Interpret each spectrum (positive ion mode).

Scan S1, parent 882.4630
169.0859,17% C9H13O3+ (piece *c1cc(OC)c(OC)c(OC)c1); 173.0966,3% C12H13O+; 181.0860,60% C10H13O3+; 195.0654,13% C10H11O4+; 195.1016,18% C11H15O3+; 197.0809,12% C10H13O4+; 209.1171,16% C12H17O3+; 216.1146,38% C14H16O2+•; 217.1224,3% C14H17O2+; 225.1126,3% C12H17O4+; 232.1096,13% C14H16O3+•; 247.1330,100% C15H19O3+; 265.1436,44% C15H21O4+ (piece *C1OC(c2cc(OC)c(OC)c(OC)c2)C(C)C1C); 415.2112,4% C24H31O6+
Interpretation: [2M+NH4]+, C24H32O7, COc1cc(C2OC(c3cc(OC)c(OC)c(OC)c3)C(C)C2C)cc(OC)c1OC, 3,4-dimethyl-2,5-bis(3,4,5-trimethoxyphenyl)oxolane [level 2]. Class: Furanoid lignans. Retention time: 6.0 min.

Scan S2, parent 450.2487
154.0624,8%; 166.0624,6%; 169.0859,32% C9H13O3+ (piece *c1cc(OC)c(OC)c(OC)c1); 173.0961,8% C12H13O+; 181.0859,92% C10H13O3+; 194.0938,5%; 195.0651,19% C10H11O4+; 195.1015,25% C11H15O3+; 197.0808,20% C10H13O4+; 209.1172,21% C12H17O3+; 216.1145,64% C14H16O2+•; 232.1095,22% C14H16O3+•; 247.1329,100% C15H19O3+; 265.1434,37% C15H21O4+ (piece *C1OC(c2cc(OC)c(OC)c(OC)c2)C(C)C1C)
Interpretation: Putatively 3,4-dimethyl-2,5-bis(3,4,5-trimethoxyphenyl)oxolane (C24H32O7, [M+NH4]+): COc1cc(C2OC(c3cc(OC)c(OC)c(OC)c3)C(C)C2C)cc(OC)c1OC. Compound class: Furanoid lignans. Retention time: 6.0 min.

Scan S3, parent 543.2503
72.0811,6% C4H10N+; 98.0601,10% C5H8NO+; 115.0540,2%; 135.0440,12% C8H7O2+; 143.0492,4%; 152.0705,4% C8H10NO2+; 161.0595,3%; 171.0442,4% C11H7O2+; 173.0596,3%; 178.0863,2%; 201.0546,100% C12H9O3+; 272.1282,62% C16H18NO3+; 472.1761,4%; 543.2491,8% C32H35N2O6+ precursor
Interpretation: Ion formula C32H35N2O6+; adduct and structure open. Likely class: Benzodioxoles. (p = 1.00). Retention time: 6.1 min.

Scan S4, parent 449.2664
57.0340,22% C3H5O+; 57.0704,34% C4H9+; 71.0858,26% C5H11+; 81.0701,15% C6H9+; 85.1013,17% C6H13+; 95.0855,23% C7H11+; 98.9842,41% H4O4P+; 109.1012,13% C8H13+; 136.9998,80% C3H6O4P+; 155.0104,100% C3H8O5P+; 193.0261,14% C6H10O5P+; 211.0365,16% C6H12O6P+; 313.2737,64% C19H37O3+ (C3H5O4P lost); 449.2657,44% C22H42O7P+ precursor
Interpretation: Ion formula C22H42O7P+; adduct and structure open. Another ion of the same compound would help confirm this. (p = 0.91). Retention time: 6.1 min.

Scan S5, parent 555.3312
69.0702,9% C5H9+; 71.0494,8% C4H7O+; 81.0701,11% C6H9+; 83.0493,9% C5H7O+; 93.0699,22% C7H9+; 95.0856,14% C7H11+; 107.0856,44% C8H11+; 109.1012,11% C8H13+; 121.1012,14%; 123.1167,10%; 133.1012,12%; 135.1168,100%; 247.0962,10% C14H15O4+; 265.1067,14% C14H17O5+
Interpretation: Level 4: C33H47O7+. Retention time: 6.1 min.

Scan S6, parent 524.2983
57.0341,5% C3H5O+; 57.0704,6% C4H9+; 67.0546,6% C5H7+; 69.0703,13% C5H9+; 81.0701,8% C6H9+; 83.0857,13% C6H11+; 88.0394,5% C3H6NO2+; 93.0700,5% C7H9+; 95.0856,13% C7H11+; 97.1012,9% C7H13+; 109.1012,7% C8H13+; 121.1012,8%; 135.1168,8%; 339.2896,100% C21H39O3+ (C3H8NO6P lost)
Interpretation: Ion formula C24H47NO9P+; adduct and structure open. Likely class: Glycerophospholipids. (p = 1.00). Retention time: 6.1 min.

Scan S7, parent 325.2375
55.0548,44% C4H7+; 81.0701,71% C6H9+; 83.0857,70% C6H11+; 95.0492,50% C6H7O+; 95.0855,73% C7H11+; 97.1013,50% C7H13+; 107.0855,53% C8H11+; 109.1012,61% C8H13+; 121.1012,52%; 125.0961,48% C8H13O+; 163.1118,44% C11H15O+ (C8H18O3 lost); 223.1328,60%; 275.2007,100%; 293.2112,96%
Interpretation: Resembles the [M+H]+ spectrum of FA 18:2;O (m/z 297.2424); the precursor differs by +CO. Likely C19H32O4, observed as [M+H]+. The scaffold is a hypothesis. Retention time: 6.2 min.

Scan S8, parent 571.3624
81.0701,17% C6H9+; 83.0493,16% C5H7O+; 93.0699,28% C7H9+; 95.0856,20% C7H11+; 107.0856,43% C8H11+; 109.1014,18% C8H13+; 119.0854,14% C9H11+; 121.1011,26%; 123.1168,18%; 133.1012,20%; 135.1168,100%; 151.1121,16% C10H15O+; 553.3536,14% C34H49O6+ (H2O lost); 571.3651,14% C34H51O7+ precursor
Interpretation: Ion formula C34H51O7+; adduct and structure open. (p = 1.00). Retention time: 6.2 min.

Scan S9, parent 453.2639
69.0702,19% C5H9+; 81.0701,23% C6H9+; 93.0700,24% C7H9+; 95.0856,35% C7H11+; 107.0855,35% C8H11+; 109.1012,31% C8H13+; 119.0856,23% C9H11+; 121.1012,29%; 133.1013,23%; 135.1168,100%; 145.1012,15% C11H13+; 147.1170,21%; 159.1170,16% C12H15+; 435.3294,17%
Interpretation: Ion formula probably C28H37O5+. Likely class: Prenol lipids. (p = 0.85). Retention time: 6.3 min.

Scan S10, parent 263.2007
67.0546,44% C5H7+ (C12H20O2 lost); 79.0545,30% C6H7+ (C11H20O2 lost); 81.0701,50% C6H9+ (C11H18O2 lost); 93.0699,52% C7H9+ (C10H18O2 lost); 95.0492,23% C6H7O+ (C11H20O lost); 95.0856,56% C7H11+ (C10H16O2 lost); 107.0856,31% C8H11+ (C9H16O2 lost); 109.1013,49% C8H13+ (C9H14O2 lost); 119.0856,25% C9H11+ (C8H16O2 lost); 121.1012,33%; 133.1012,26%; 137.0961,39% C9H13O+ (C8H14O lost); 147.1169,30%; 263.2006,100% C17H27O2+ precursor
Interpretation: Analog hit: FA 18:3;O | [M+H-H2O]+ | delta -14.0157 | -CH2. Ion formula C17H27O2+. Retention time: 6.3 min.

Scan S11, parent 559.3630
69.0703,19% C5H9+; 71.0495,33% C4H7O+; 81.0701,69% C6H9+; 95.0856,64% C7H11+; 135.1167,22%; 137.1325,26% C10H17+; 153.1275,78% C10H17O+; 193.0497,26% C10H9O4+; 247.0966,74% C14H15O4+; 265.1072,100% C14H17O5+; 317.1735,12%; 389.2322,32% C23H33O5+ (C10H18O2 lost); 405.2292,13%; 559.3647,18% C33H51O7+ precursor
Interpretation: Ion formula C33H51O7+; adduct and structure open. (p = 0.96). Retention time: 6.3 min.

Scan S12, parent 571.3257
69.0702,27% C5H9+; 71.0495,26% C4H7O+; 81.0701,39% C6H9+; 83.0495,27% C5H7O+; 93.0700,59% C7H9+; 95.0855,45% C7H11+; 107.0856,66% C8H11+; 109.1012,30% C8H13+; 121.1010,33%; 123.1169,23%; 133.1012,34%; 135.1168,100%; 137.0961,29% C9H13O+; 247.0964,84% C14H15O4+
Interpretation: Ion formula probably C33H47O8+. Another ion of the same compound would help confirm this. (p = 0.71). Retention time: 6.4 min.

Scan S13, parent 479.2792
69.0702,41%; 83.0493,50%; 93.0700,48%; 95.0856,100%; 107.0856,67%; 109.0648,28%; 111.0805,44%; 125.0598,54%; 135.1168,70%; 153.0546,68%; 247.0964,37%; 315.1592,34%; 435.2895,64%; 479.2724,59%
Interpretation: No confident match or formula. Retention time: 6.5 min.

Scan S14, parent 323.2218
69.0702,31% C5H9+; 71.0859,21% C5H11+; 81.0701,35% C6H9+; 83.0857,53% C6H11+; 93.0700,26% C7H9+; 95.0856,37% C7H11+; 107.0856,20% C8H11+; 109.1013,18% C8H13+; 111.0805,22% C7H11O+; 151.1118,24% C10H15O+ (C9H16O3 lost); 193.1223,30% C12H17O2+ (C7H14O2 lost); 291.1943,34%; 305.2113,18% C19H29O3+ (H2O lost); 323.2217,100% C19H31O4+ precursor
Interpretation: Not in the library, but it fragments like FA 18:3;O offset by +27.9949 = +CO. Likely C19H30O4, observed as [M+H]+. The formula is firmer than the structure. Retention time: 6.5 min.

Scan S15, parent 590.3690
59.0495,13% C3H7O+; 67.0546,10% C5H7+; 69.0703,21% C5H9+; 81.0700,20% C6H9+; 85.0286,19% C4H5O2+; 93.0700,23% C7H9+; 95.0857,24% C7H11+; 107.0856,41% C8H11+; 109.1011,21% C8H13+; 119.0860,15% C9H11+; 121.1013,25%; 123.1168,15%; 133.1012,32%; 135.1168,100%
Interpretation: Ion C33H52NO8+, likely [M+NH4]+ of C33H48O8; structure open. (p = 0.93). Retention time: 6.6 min.

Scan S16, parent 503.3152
69.0702,48% C5H9+; 81.0700,35% C6H9+; 83.0493,34% C5H7O+; 93.0700,92% C7H9+; 95.0856,52% C7H11+; 107.0856,100% C8H11+; 121.1013,26%; 123.1169,29%; 125.0596,32% C7H9O2+; 133.1012,28%; 135.1168,96%; 153.0548,38% C8H9O3+; 247.0966,65% C14H15O4+; 503.3147,43% C33H43O4+ precursor
Interpretation: Formula only (level 4): ion C33H43O4+; adduct uncertain. Retention time: 6.6 min.

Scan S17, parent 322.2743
57.0704,6% C4H9+; 67.0546,9% C5H7+; 69.0702,6% C5H9+; 72.0811,100% C4H10N+; 81.0700,9% C6H9+; 93.0699,9% C7H9+; 95.0855,12% C7H11+; 98.0600,19% C5H8NO+; 107.0855,8% C8H11+; 109.1013,6% C8H13+; 121.1011,12%; 135.1168,8%; 154.1226,13% C9H16NO+ (C11H20O lost); 322.2741,86% C20H36NO2+ precursor
Interpretation: Ion C20H36NO2+, likely [M+H]+ of C20H35NO2; structure open. (p = 0.83). Retention time: 6.7 min.

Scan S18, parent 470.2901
69.0703,42% C5H9+; 81.0702,14% C6H9+; 95.0855,15% C7H11+; 121.1012,24%; 123.1168,24%; 134.0600,21% C8H8NO+; 139.1116,20% C9H15O+; 167.1069,26% C10H15O2+; 176.0707,69% C10H10NO2+; 176.1058,13%; 218.1177,100% C13H16NO2+; 272.1647,12% C17H22NO2+ (C11H18O3 lost); 316.1549,24% C18H22NO4+ (C10H18O lost); 384.2168,38% C23H30NO4+ (C5H10O lost)
Interpretation: Ion formula probably C28H40NO5+. (p = 0.80). Retention time: 6.8 min.

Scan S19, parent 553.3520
69.0702,5% C5H9+; 83.0493,7% C5H7O+; 93.0700,9% C7H9+; 107.0855,18% C8H11+; 121.1012,13%; 123.1168,10%; 125.0598,9% C7H9O2+; 133.1012,5%; 135.1168,100%; 187.1480,5% C14H19+; 357.2065,7% C22H29O4+ (C12H20O2 lost); 503.3158,9% C33H43O4+ (CH6O2 lost); 535.3425,8% C34H47O5+ (H2O lost); 553.3529,19% C34H49O6+ precursor
Interpretation: Ion formula probably C34H49O6+. (p = 0.70). Retention time: 6.8 min.

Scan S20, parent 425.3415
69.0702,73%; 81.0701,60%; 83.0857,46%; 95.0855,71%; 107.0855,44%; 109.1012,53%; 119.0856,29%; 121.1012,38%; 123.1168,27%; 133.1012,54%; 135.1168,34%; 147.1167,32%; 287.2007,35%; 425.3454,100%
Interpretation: No annotation. Retention time: 6.8 min.

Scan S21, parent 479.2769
69.0702,3% C5H9+; 83.0857,3% C6H11+; 107.0855,3% C8H11+; 127.0392,4% C6H7O3+; 135.1168,4%; 169.0498,4% C8H9O4+; 274.0815,3% C13H15NaO5+•; 287.0891,12% C14H16NaO5+ (C14H24 lost); 299.0891,22% C15H16NaO5+ (C13H24 lost); 341.1361,5% C18H22NaO5+ (C10H18 lost); 342.1442,4% C18H23NaO5+•; 411.2138,3% C23H32NaO5+ (C5H8 lost); 423.2143,7% C24H32NaO5+ (C4H8 lost); 479.2768,100% C28H40NaO5+ precursor
Interpretation: Ion formula C28H40NaO5+; adduct and structure open. Another ion of the same compound would help confirm this. (p = 0.93). Retention time: 6.8 min.

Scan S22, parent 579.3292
93.0699,6% C7H9+; 227.0316,25% C11H8NaO4+; 285.0735,8% C14H14NaO5+; 287.0899,7% C14H16NaO5+; 303.0841,13% C14H16NaO6+; 351.1572,6% C20H24NaO4+; 355.1525,10% C19H24NaO5+; 503.2740,10%; 511.2697,10%; 521.2891,9%; 535.3377,16%; 547.3048,50% C32H44NaO6+ (CH4O lost); 561.3190,24% C33H46NaO6+ (H2O lost); 579.3296,100% C33H48NaO7+ precursor
Interpretation: Ion C33H48NaO7+, likely [M+Na]+ of C33H48O7; structure open. (p = 0.94). Retention time: 6.8 min.

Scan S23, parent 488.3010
69.0702,84% C5H9+; 81.0700,47% C6H9+; 95.0855,69% C7H11+; 137.1325,86% C10H17+; 139.0755,26% C8H11O2+; 159.1168,28% C12H15+; 163.0754,24% C10H11O2+; 205.1222,56% C13H17O2+; 243.1380,25% C16H19O2+; 297.1851,44% C20H25O2+ (C8H17NO4 lost); 317.1384,28% C18H21O5+ (C10H21NO lost); 325.1803,24% C21H25O3+ (C7H17NO3 lost); 343.1904,100% C21H27O4+ (C7H15NO2 lost); 411.2528,98% C26H35O4+ (C2H7NO2 lost)
Interpretation: Ion formula probably C28H42NO6+. (p = 0.85). Retention time: 6.9 min.

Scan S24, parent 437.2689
69.0703,70% C5H9+; 81.0701,87% C6H9+; 95.0856,87% C7H11+; 107.0857,33% C8H11+; 109.1013,41% C8H13+; 119.0855,24% C9H11+; 121.1012,26%; 133.1012,22%; 135.1168,28%; 137.1325,36% C10H17+; 247.0966,100% C14H15O4+ (C14H22 lost); 283.1330,32% C18H19O3+ (C10H18O lost); 301.1437,85% C18H21O4+ (C10H16 lost); 437.2682,55% C28H37O4+ precursor
Interpretation: Ion formula probably C28H37O4+. (p = 0.63). Retention time: 6.9 min.

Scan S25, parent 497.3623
69.0703,84% C5H9+; 81.0701,76% C6H9+; 83.0858,49% C6H11+; 93.0700,47% C7H9+; 95.0857,86% C7H11+; 107.0856,46% C8H11+; 109.1013,65% C8H13+; 121.1013,39%; 123.1169,49%; 135.1169,100%; 137.1325,61% C10H17+; 205.0497,61% C11H9O4+; 247.0965,38% C14H15O4+; 497.3602,88% C32H49O4+ precursor
Interpretation: Ion formula C32H49O4+; adduct and structure open. (p = 0.98). Retention time: 6.9 min.

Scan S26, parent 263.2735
55.0548,5% C4H7+; 57.0704,7% C4H9+; 67.0546,12% C5H7+ (C14H28 lost); 69.0702,13% C5H9+ (C14H26 lost); 71.0859,5% C5H11+ (C14H24 lost); 81.0701,29% C6H9+ (C13H26 lost); 83.0857,11% C6H11+ (C13H24 lost); 95.0856,100% C7H11+ (C12H24 lost); 97.1012,9% C7H13+ (C12H22 lost); 109.1012,43% C8H13+ (C11H22 lost); 111.1168,4% C8H15+ (C11H20 lost); 123.1168,15%; 137.1325,7% C10H17+ (C9H18 lost); 263.2733,33% C19H35+ precursor
Interpretation: Ion formula C19H35+; adduct and structure open. (p = 0.99). Retention time: 7.0 min.

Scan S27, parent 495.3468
69.0702,65% C5H9+; 81.0700,20% C6H9+; 93.0699,21% C7H9+; 95.0855,34% C7H11+; 107.0855,46% C8H11+; 121.1011,29%; 123.1167,30%; 125.0597,28% C7H9O2+; 135.1167,43%; 137.1324,28% C10H17+; 149.1325,100% C11H17+; 163.1480,20% C12H19+; 427.2841,29% C27H39O4+ (C5H8 lost); 495.3461,75% C32H47O4+ precursor
Interpretation: Ion formula C32H47O4+; adduct and structure open. Likely class: Prenol lipids. (p = 0.99). Retention time: 7.0 min.

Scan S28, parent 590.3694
69.0703,17% C5H9+; 71.0495,15% C4H7O+; 83.0493,16% C5H7O+; 85.0286,48% C4H5O2+; 93.0699,22% C7H9+; 95.0856,16% C7H11+; 107.0855,41% C8H11+; 123.1169,12%; 133.1013,14%; 135.1168,100%; 153.1275,18% C10H17O+; 177.1275,12% C12H17O+; 181.0861,12% C10H13O3+; 219.1380,14% C14H19O2+
Interpretation: Ion C33H52NO8+, likely [M+NH4]+ of C33H48O8; structure open. (p = 0.94). Retention time: 7.0 min.

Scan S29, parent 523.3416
69.0702,22% C5H9+; 81.0700,23% C6H9+; 93.0700,38% C7H9+; 95.0856,31% C7H11+; 107.0856,64% C8H11+; 121.1012,19%; 123.1168,13%; 133.1010,13%; 135.1168,100%; 137.0961,21% C9H13O+; 137.1325,29% C10H17+; 247.0965,20% C14H15O4+; 265.1065,31% C14H17O5+; 523.3467,12% C33H47O5+ precursor
Interpretation: Ion formula probably C33H47O5+. (p = 0.65). Retention time: 7.1 min.

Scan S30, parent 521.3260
69.0702,13% C5H9+; 81.0701,8% C6H9+; 83.0493,14% C5H7O+; 93.0700,16% C7H9+; 95.0855,11% C7H11+; 107.0856,27% C8H11+; 119.0854,8% C9H11+; 121.1012,18%; 123.1169,13%; 125.0597,13% C7H9O2+; 133.1013,10%; 135.1168,100%; 247.0961,11% C14H15O4+; 521.3279,13% C33H45O5+ precursor
Interpretation: Level 4: C33H45O5+. Retention time: 7.1 min.

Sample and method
Source given for the study: environmental samples
Acquired on: Q Exactive
Sample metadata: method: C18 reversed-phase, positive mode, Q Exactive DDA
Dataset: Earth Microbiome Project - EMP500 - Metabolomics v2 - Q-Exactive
